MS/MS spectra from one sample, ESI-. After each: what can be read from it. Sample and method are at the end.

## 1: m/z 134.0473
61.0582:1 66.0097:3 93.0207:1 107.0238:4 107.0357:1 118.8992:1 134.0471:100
The ion is C5H4N5-. (p = 1.00). Eluted at 3.7 min. Collision energy 10.
Peak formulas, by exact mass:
107.0357 C4H3N4-
134.0471 C5H4N5- (precursor)

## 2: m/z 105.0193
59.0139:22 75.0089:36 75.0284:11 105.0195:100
The ion is C3H5O4-. (p = 1.00). Eluted at 3.7 min. Collision energy 30.
Peak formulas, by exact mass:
59.0139 C2H3O2-
75.0089 C2H3O3-
105.0195 C3H5O4- (precursor)

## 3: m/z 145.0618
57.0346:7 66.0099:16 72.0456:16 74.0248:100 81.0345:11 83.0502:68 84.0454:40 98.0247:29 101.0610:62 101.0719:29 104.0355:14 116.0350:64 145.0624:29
Ion C5H9N2O3-, likely [M-H]- of C5H10N2O3; structure open. Class: Carboxylic acids and derivatives. (p = 0.99). Eluted at 3.7 min. Collision energy 30.
Chance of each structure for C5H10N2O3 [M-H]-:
beta-Ala-Gly, NCCC(=O)NCC(=O)O 0.08
2-acetamido-3-aminopropanoic acid, CC(=O)NC(CN)C(=O)O 0.05
something else 0.87
Peak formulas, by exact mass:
57.0346 C3H5O-
72.0456 C3H6NO-
74.0248 C2H4NO2-
84.0454 C4H6NO-
98.0247 C4H4NO2-
101.0719 C4H9N2O-
104.0355 C3H6NO3-
116.0350 C4H6NO3-
145.0624 C5H9N2O3- (precursor)

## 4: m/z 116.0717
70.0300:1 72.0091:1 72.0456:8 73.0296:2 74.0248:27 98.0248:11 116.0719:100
Ion C5H10NO2-, likely [M-H]- of C5H11NO2; structure open. Class: Carboxylic acids and derivatives. (p = 0.94). Eluted at 3.7 min. Collision energy 30.
Chance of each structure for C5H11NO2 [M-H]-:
VALINE, CC(C)C(N)C(=O)O 0.17
something else 0.83
Peak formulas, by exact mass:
72.0091 C2H2NO2-
72.0456 C3H6NO-
73.0296 C3H5O2-
74.0248 C2H4NO2-
116.0719 C5H10NO2- (precursor)

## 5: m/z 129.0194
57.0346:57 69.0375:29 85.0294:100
The ion is C5H5O4-. (p = 1.00). Eluted at 3.7 min. Collision energy 50.
Peak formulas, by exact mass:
57.0346 C3H5O-
85.0294 C4H5O2-

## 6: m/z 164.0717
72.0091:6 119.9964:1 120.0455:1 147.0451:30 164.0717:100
[M-H]- of C9H11NO2: Phenylalanine, NC(Cc1ccccc1)C(=O)O, or an isomer much like it. Class: Carboxylic acids and derivatives. (p = 0.95). Eluted at 3.7 min. Collision energy 10.
Chance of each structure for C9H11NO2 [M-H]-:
Phenylalanine, NC(Cc1ccccc1)C(=O)O 0.48
something else 0.52
Peak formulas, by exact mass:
72.0091 C2H2NO2-
120.0455 C7H6NO-
147.0451 C9H7O2-
164.0717 C9H10NO2- (precursor)

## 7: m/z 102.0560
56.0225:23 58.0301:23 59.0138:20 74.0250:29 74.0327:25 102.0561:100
Ion C4H8NO2-, likely [M-H]- of C4H9NO2; structure open. (p = 0.92). Eluted at 3.7 min. Collision energy 50.
Chance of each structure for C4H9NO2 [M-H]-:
N-Ethylglycine, CCNCC(=O)O 0.41
something else 0.59
Peak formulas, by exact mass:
58.0301 C2H4NO-
59.0138 C2H3O2-
74.0250 C2H4NO2-
102.0561 C4H8NO2- (precursor)

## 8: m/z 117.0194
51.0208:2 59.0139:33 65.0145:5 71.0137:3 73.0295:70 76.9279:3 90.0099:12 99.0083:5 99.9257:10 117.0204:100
The ion is C4H5O4-. (p = 1.00). Eluted at 3.7 min. Collision energy 50.
Peak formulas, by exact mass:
59.0139 C2H3O2-
73.0295 C3H5O2-
99.0083 C4H3O3-
117.0204 C4H5O4- (precursor)

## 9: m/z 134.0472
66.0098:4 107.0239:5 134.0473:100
The ion is C5H4N5-. (p = 1.00). Eluted at 3.8 min. Collision energy 10.

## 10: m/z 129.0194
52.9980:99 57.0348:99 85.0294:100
Ion C5H5O4-, likely [M-H]- of C5H6O4; structure open. (p = 0.98). Eluted at 3.8 min. Collision energy 50.
Chance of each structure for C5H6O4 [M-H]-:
Acetylpyruvic acid, CC(=O)CC(=O)C(=O)O 0.30
2,6-dioxabicyclo[3.1.0]hexane-3-carboxylic acid, O=C(O)C1CC2OC2O1 0.10
Monomethyl fumarate, COC(=O)C=CC(=O)O 0.08
something else 0.52
Peak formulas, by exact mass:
57.0348 C3H5O-
85.0294 C4H5O2-

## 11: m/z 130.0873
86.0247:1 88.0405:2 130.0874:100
Ion C6H12NO2-, likely [M-H]- of C6H13NO2; structure open. (p = 0.92). Eluted at 3.8 min. Collision energy 20.
Peak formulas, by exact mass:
86.0247 C3H4NO2-
88.0405 C3H6NO2-
130.0874 C6H12NO2- (precursor)

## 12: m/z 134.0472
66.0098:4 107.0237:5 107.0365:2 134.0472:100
The ion is C5H4N5-. (p = 1.00). Eluted at 3.8 min. Collision energy 10.
Peak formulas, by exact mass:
107.0365 C4H3N4-
134.0472 C5H4N5- (precursor)

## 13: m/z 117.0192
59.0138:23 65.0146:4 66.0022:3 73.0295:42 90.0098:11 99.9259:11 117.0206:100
The ion is C4H5O4-. (p = 1.00). Eluted at 3.8 min. Collision energy 50.
Peak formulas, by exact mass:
59.0138 C2H3O2-
73.0295 C3H5O2-
117.0206 C4H5O4- (precursor)

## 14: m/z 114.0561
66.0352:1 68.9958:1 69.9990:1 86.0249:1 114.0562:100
The ion is C5H8NO2-. Class: Carboxylic acids and derivatives. (p = 0.99). Eluted at 3.9 min. Collision energy 40.
Peak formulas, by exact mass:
66.0352 C4H4N-
86.0249 C3H4NO2-
114.0562 C5H8NO2- (precursor)

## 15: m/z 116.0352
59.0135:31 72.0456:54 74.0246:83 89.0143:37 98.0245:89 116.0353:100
The ion is C4H6NO3-. (p = 0.99). Eluted at 3.9 min. Collision energy 40.
Peak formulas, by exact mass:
59.0135 C2H3O2-
72.0456 C3H6NO-
74.0246 C2H4NO2-
98.0245 C4H4NO2-
116.0353 C4H6NO3- (precursor)

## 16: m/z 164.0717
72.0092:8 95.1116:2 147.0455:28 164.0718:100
Ion C9H10NO2-, likely [M-H]- of C9H11NO2; structure open. (p = 0.98). Eluted at 3.9 min. Collision energy 10.
Chance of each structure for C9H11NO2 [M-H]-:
Phenylalanine, NC(Cc1ccccc1)C(=O)O 0.31
something else 0.69
Peak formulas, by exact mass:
72.0092 C2H2NO2-
147.0455 C9H7O2-
164.0718 C9H10NO2- (precursor)

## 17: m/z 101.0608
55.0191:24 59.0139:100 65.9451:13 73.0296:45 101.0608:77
Ion C5H9O2-, likely [M-H]- of C5H10O2; structure open. (p = 0.92). Eluted at 3.9 min. Collision energy 50.
Chance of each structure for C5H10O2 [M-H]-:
Ethyl propionate, CCOC(=O)CC 0.56
2-methylbutanoate, CCC(C)C(=O)O 0.04
something else 0.40
Peak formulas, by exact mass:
55.0191 C3H3O-
59.0139 C2H3O2-
73.0296 C3H5O2-
101.0608 C5H9O2- (precursor)

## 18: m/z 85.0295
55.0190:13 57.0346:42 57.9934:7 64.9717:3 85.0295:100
Ion C4H5O2-, likely [M-H]- of C4H6O2; structure open. (p = 0.98). Eluted at 3.9 min. Collision energy 10.
Chance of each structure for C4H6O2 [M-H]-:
Methacrylic acid, C=C(C)C(=O)O 0.27
Crotonic acid, CC=CC(=O)O 0.14
something else 0.59
Peak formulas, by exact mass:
55.0190 C3H3O-
57.0346 C3H5O-
85.0295 C4H5O2- (precursor)

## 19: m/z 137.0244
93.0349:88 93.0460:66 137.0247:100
Ion C7H5O3-, likely [M-H]- of C7H6O3; structure open. (p = 0.97). Eluted at 3.9 min. Collision energy 20.
Chance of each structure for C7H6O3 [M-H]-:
Salicylic acid, O=C(O)c1ccccc1O 0.30
4-Hydroxybenzoic acid, O=C(O)c1ccc(O)cc1 0.13
3-hydroxybenzoic acid, O=C(O)c1cccc(O)c1 0.13
something else 0.44
Peak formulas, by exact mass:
93.0349 C6H5O-
137.0247 C7H5O3- (precursor)

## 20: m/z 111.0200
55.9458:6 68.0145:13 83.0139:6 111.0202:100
Ion C4H3N2O2-, likely [M-H]- of C4H4N2O2; structure open. (p = 0.99). Eluted at 3.9 min. Collision energy 30.
Chance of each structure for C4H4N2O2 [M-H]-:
Uracil, O=c1cc[nH]c(=O)[nH]1 0.30
Cellocidin, NC(=O)C#CC(N)=O 0.05
something else 0.65
Peak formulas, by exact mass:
68.0145 C3H2NO-
111.0202 C4H3N2O2- (precursor)

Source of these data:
Acquired on: Thermo Orbitrap Exploris 120
Sample metadata: run type: pooled QC; chromatography: HILIC; Atlantis Premier BEH Z-HILIC Column (2.1 × 100 mm, 1.7 μm); material: Tumor cells
Project: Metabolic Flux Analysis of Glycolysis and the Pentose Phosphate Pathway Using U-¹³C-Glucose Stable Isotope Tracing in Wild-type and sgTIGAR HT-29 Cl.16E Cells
